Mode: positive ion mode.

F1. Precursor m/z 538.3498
"60.081","5"(C3H10N+) "86.096","17"(C5H12N+) "104.107","83"(C5H14NO+) "105.110","2" "125.000","6"(C2H6O4P+) "184.073","100"(C5H15NO4P+) "185.077","4" "502.328","4"(C26H49NO6P+)
"520.340","22"(C26H51NO7P+) "521.342","2"
Assignment: Lipid LPC 18:1;O (C26H52NO8P, [M+H]+); chains and positions are not fixed. Confidence 0.91. RT 316 s.

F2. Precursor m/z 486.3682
"60.999","3" "83.086","4" "86.096","37"(C5H12N+) "90.977","22" "142.055","4" "347.195","27" "379.419","4" "419.216","53"
"427.294","100"(C22H45NaO4P+) "428.298","9" "436.769","4" "486.369","50"(C25H54NNaO4P+ precursor)
Assignment: The ion is C25H54NNaO4P+. Another ion of the same compound would help confirm this. Confidence 0.98. RT 462 s.

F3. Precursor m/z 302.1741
"57.034","14"(C3H5O+) "84.960","2" "90.977","4" "94.065","3" "107.085","8"(C8H11+) "125.096","7"(C8H13O+) "135.080","7"(C9H11O+) "153.091","100"(C9H13O2+)
"154.095","3" "163.112","6"(C11H15O+) "165.127","6"(C11H17O+) "181.122","27"(C11H17O2+) "191.106","5"(C12H15O2+) "209.117","17"(C12H17O3+) "228.138","11"(C15H18NO+) "256.883","5"
"266.154","2" "284.164","29"(C18H22NO2+) "302.174","87"(C18H24NO3+ precursor)
Assignment: The ion is C18H24NO3+. Confidence 0.99. RT 325 s.

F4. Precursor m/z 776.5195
"67.055","6"(C5H7+) "71.073","2" "81.070","13"(C6H9+) "86.096","48"(C5H12N+) "90.976","3" "93.070","3" "95.085","9"(C7H11+) "109.101","3"
"121.101","3" "123.117","2" "146.982","100"(C2H5NaO4P+) "184.073","38" "185.077","2" "325.211","4" "571.473","3" "593.451","23"
"594.455","2" "717.443","7"
Assignment: Likely formula C42H76NO8P ([M+Na]+, ion C42H76NNaO8P+). Class: Glycerophospholipids. Confidence 0.97. RT 473 s.

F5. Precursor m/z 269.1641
"148.076","90"(C9H10NO+ from *C(=O)c1ccc(N(C)C)cc1) "149.079","4" "210.091","4"(C14H12NO+) "254.141","16"(C16H18N2O+•) "269.165","100"(C17H21N2O+ precursor)
Assignment: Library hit: Michler`s ketone; C17H20N2O; [M+H]+; CN(C)c1ccc(C(=O)c2ccc(N(C)C)cc2)cc1. Belongs to Benzenoids > Benzene and substituted derivatives. RT 342 s.

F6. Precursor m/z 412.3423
"60.081","14"(C3H10N+) "71.086","2" "85.029","100"(C4H5O2+) "105.070","10"(C8H9+) "140.068","3" "144.103","3" "283.192","2" "353.269","3"
"371.161","2" "412.342","48"(C24H46NO4+ precursor)
Assignment: CAR 17:1, C24H45NO4, [M+H]+; acylcarnitine by its class-specific fragments. RT 393 s.

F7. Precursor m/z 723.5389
"84.081","5"(C5H10N+) "86.096","56"(C5H12N+) "87.067","3" "102.091","100"(C5H12NO+) "104.107","6"(C5H14NO+) "123.117","16"(C9H15+) "128.107","5"(C7H14NO+) "146.982","49"(C2H5NaO4P+)
"184.073","14" "280.263","4"(C18H34NO+) "283.263","19"(C18H35O2+) "302.195","8" "340.322","55"(C21H42NO2+) "341.325","5" "406.126","4" "540.479","41"
"541.478","7" "664.466","23"(C36H68NNaO6P+)
Assignment: Likely formula C39H77N2O6P ([M+Na]+, ion C39H77N2NaO6P+). Class: Sphingolipids. Confidence 0.92. RT 406 s.

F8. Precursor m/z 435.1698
"57.070","8"(C4H9+) "71.049","3" "82.989","11"(H4O3P+) "83.049","20"(C5H7O+) "90.977","20" "98.984","2" "117.010","59" "135.021","5"(C4H8O3P+)
"147.021","19"(C5H8O3P+) "159.021","8"(C6H8O3P+) "165.031","66"(C5H10O4P+) "183.042","70" "189.016","2" "220.934","8" "229.003","100"(C5H11O6P2+) "230.007","4"
"296.933","2" "312.853","2" "372.951","2"
Assignment: Likely formula C19H32O7P2 ([M+H]+, ion C19H33O7P2+). Class: Benzene and substituted derivatives. Confidence 0.94. RT 440 s.
Chance of each structure for C19H32O7P2 [M+H]+: CC(C)(C)c1ccc(OP2OCC(CO)(COP(O)O)CO2)c(C(C)(C)C)c1 (in silico): 0.20; not listed: 0.80

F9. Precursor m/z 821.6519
"57.070","16"(C4H9+) "58.926","3" "67.054","4" "71.073","5" "71.086","4" "81.070","6"(C6H9+) "83.085","4" "85.101","4"
"86.096","86"(C5H12N+) "95.086","5"(C7H11+) "146.982","100"(C2H5NaO4P+) "169.113","3" "173.853","4" "184.073","35" "314.892","4" "638.586","22"
"639.524","8"(C37H72N2O4P+) "691.727","4" "762.575","7"(C43H82NNaO6P+) "814.561","5"
Assignment: Likely formula C46H91N2O6P ([M+Na]+, ion C46H91N2NaO6P+). Class: Sphingolipids. Confidence 0.94. RT 474 s.

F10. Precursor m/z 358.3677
"57.070","2"(C4H9+) "70.065","3" "71.086","1"(C5H11+) "88.076","6" "90.976","4" "102.091","2" "106.086","5" "289.923","1"
"340.357","5"(C22H46NO+) "358.368","100"(C22H48NO2+ precursor)
Assignment: The ion is C22H48NO2+. Confidence 1.00. RT 423 s.

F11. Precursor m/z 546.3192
"62.061","39"(C2H8NO+) "93.070","8"(C7H9+) "98.984","10"(H4O4P+) "133.101","10"(C10H13+) "149.133","6"(C11H17+) "159.116","7" "173.021","9"(C3H10O6P+) "175.148","34"(C13H19+)
"179.143","37"(C12H19O+) "184.074","15"(C5H15NO4P+) "202.005","7" "215.080","8" "229.098","10" "257.092","9" "262.254","7" "270.104","6"
"300.112","6" "303.267","7"(C21H35O+) "331.262","75" "332.267","10" "374.308","7" "405.300","100"(C25H41O4+) "410.174","7" "485.265","52"(C25H42O7P+)
"503.278","61"(C25H44O8P+) "528.308","11"(C27H47NO7P+) "529.207","7" "530.193","11"
Assignment: The ion is C27H49NO8P+. Class: Glycerophospholipids. Confidence 0.96. RT 328 s.

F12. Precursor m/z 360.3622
"58.066","20"(C3H8N+) "91.054","49"(C7H7+) "92.058","2" "268.299","26"(C18H38N+) "269.303","3" "360.362","100"(C25H46N+ precursor)
Assignment: The ion is C25H46N+. Class: Benzene and substituted derivatives. Confidence 1.00. RT 456 s.

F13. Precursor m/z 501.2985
"67.055","5"(C5H7+) "69.070","5"(C5H9+) "79.055","5"(C6H7+) "81.070","11"(C6H9+) "86.060","38"(C4H8NO+) "93.070","10"(C7H9+) "95.086","6"(C7H11+) "98.060","6"(C5H8NO+)
"102.037","5"(C4H8NS+) "107.086","9"(C8H11+) "109.101","4"(C8H13+) "115.087","31"(C5H11N2O+) "119.086","6"(C9H11+) "120.048","5"(C4H10NOS+) "121.101","11"(C9H13+) "123.117","7"(C9H15+)
"125.071","6"(C6H9N2O+) "132.048","4"(C5H10NOS+) "135.081","4"(C9H11O+) "139.076","3" "142.086","5"(C7H12NO2+) "149.075","15"(C5H13N2OS+) "161.133","5"(C12H17+) "163.148","24"(C12H19+)
"177.164","4"(C13H21+) "184.097","5"(C9H14NO3+) "187.149","7"(C14H19+) "205.159","13"(C14H21O+) "234.186","4" "276.196","17"(C17H26NO2+) "283.172","13"(C16H27O2S+) "353.228","6"
"371.237","100"(C19H35N2O3S+) "372.241","16" "483.289","37"(C25H43N2O5S+) "484.292","6"
Assignment: Ion formula probably C25H45N2O6S+. Confidence 0.69. RT 333 s.
Chance of each structure for C25H44N2O6S [M+H]+: CCCCCC=CCC=CCC(O)CC(=O)SCCNC(=O)CCNC(=O)C(O)C(C)(C)CO (in silico): 0.11; not listed: 0.89

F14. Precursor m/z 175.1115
"56.965","3" "72.081","14" "82.025","3" "84.960","30" "86.096","4" "87.044","14" "91.054","4" "92.901","4"
"92.950","22" "102.970","5" "105.070","37"(C8H9+) "113.964","6" "120.981","5" "122.020","6" "125.002","5" "128.971","5"
"130.039","18" "130.065","7" "130.967","3" "131.085","100"(C10H11+) "132.037","17" "134.071","8" "142.077","20"(C11H10+•) "143.997","5"
"151.938","29" "157.101","28"(C12H13+) "159.969","4" "175.111","19"(C12H15O+ precursor)
Assignment: The ion is C12H15O+. Confidence 0.99. RT 315 s.

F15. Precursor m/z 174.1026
"69.018","2" "69.033","2" "72.081","20" "86.096","4" "92.950","3" "122.019","4" "123.963","2" "130.039","43"(C7H4N3+)
"132.081","2"(C9H10N+) "133.076","7"(C8H9N2+) "133.929","2" "134.072","2"(C7H8N3+) "146.071","2"(C8H8N3+) "148.049","8" "150.013","12" "151.939","4"
"157.075","3"(C10H9N2+) "169.951","3" "174.102","100"(C10H12N3+ precursor)
Assignment: The ion is C10H12N3+. Confidence 0.98. RT 441 s.

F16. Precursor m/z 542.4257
"57.070","22"(C4H9+) "71.086","22"(C5H11+) "73.065","3" "85.101","19"(C6H13+) "87.044","2" "89.060","100"(C4H9O2+) "97.101","3" "99.117","4"
"104.107","18" "107.070","3" "117.091","2" "133.086","53"(C6H13O3+) "135.002","4" "177.112","17"(C8H17O4+) "243.232","4" "371.227","3"
"447.348","2" "483.248","2" "525.398","8"(C27H57O9+)
Assignment: The ion is C27H60NO9+. Class: Organooxygen compounds. Confidence 1.00. RT 404 s.

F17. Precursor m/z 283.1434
"148.076","36"(C9H10NO+) "162.055","100"(C9H8NO2+) "163.059","4" "237.139","5"(C16H17N2+) "268.121","4" "283.144","97"(C17H19N2O2+ precursor)
Assignment: Likely formula C17H18N2O2 ([M+H]+, ion C17H19N2O2+). Class: Benzene and substituted derivatives. Confidence 0.75. RT 318 s.
Chance of each structure for C17H18N2O2 [M+H]+: N-[4-[4-(dimethylamino)benzoyl]phenyl]acetamide, CC(=O)Nc1ccc(C(=O)c2ccc(N(C)C)cc2)cc1: 0.33; not listed: 0.67

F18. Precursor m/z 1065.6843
"60.081","5"(C3H10N+) "86.096","16"(C5H12N+) "104.107","100"(C5H14NO+) "105.110","2" "125.000","5" "184.073","98" "185.077","2" "478.329","4"
"496.339","20" "497.343","2" "570.355","12"
Assignment: Lipid LPC 18:1 (C26H52NO7P, [2M+Na]+); chains and positions are not fixed. Another ion of the same compound would help confirm this. Confidence 0.91. RT 374 s.
